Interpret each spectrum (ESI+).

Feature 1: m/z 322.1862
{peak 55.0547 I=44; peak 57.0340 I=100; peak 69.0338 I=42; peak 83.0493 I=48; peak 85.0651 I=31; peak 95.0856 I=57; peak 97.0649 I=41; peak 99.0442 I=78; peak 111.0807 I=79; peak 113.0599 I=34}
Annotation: C14H28NO7+; most likely C14H24O7 as [M+NH4]+. No structure assigned. (p = 0.95). Retention 3.9 min.
Candidates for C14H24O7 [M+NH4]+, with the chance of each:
7% OCC(COCC1CO1)(COCC1CO1)COCC1CO1
3% 1,2,4-tris(oxiran-2-ylmethoxy)pentan-3-ol, CC(OCC1CO1)C(O)C(COCC1CO1)OCC1CO1
90% not listed

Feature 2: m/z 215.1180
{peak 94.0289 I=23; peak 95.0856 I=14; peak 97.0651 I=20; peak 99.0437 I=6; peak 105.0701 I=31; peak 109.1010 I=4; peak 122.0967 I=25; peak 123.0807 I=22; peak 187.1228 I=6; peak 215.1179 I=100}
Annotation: C13H15N2O+; most likely C13H14N2O as [M+H]+. No structure assigned. (p = 0.86). Retention 3.9 min.
Candidates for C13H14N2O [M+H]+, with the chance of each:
17% N-(2-phenylethyl)-1H-pyrrole-2-carboxamide, O=C(NCCc1ccccc1)c1ccc[nH]1
83% not listed

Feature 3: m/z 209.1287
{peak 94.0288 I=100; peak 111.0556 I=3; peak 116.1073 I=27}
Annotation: The ion is C11H17N2O2+. (p = 1.00). Retention 3.9 min.

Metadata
Source: Homo sapiens
Acquired on: Q Exactive
Study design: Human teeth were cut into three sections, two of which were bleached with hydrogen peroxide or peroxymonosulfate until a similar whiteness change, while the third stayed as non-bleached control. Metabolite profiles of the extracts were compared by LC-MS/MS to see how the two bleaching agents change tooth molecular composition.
Material: tooth crown (enamel and dentin)
Method: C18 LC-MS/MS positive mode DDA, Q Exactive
Treatment: hydrogen peroxide bleaching
Title: phase 3 300 human teeth samples
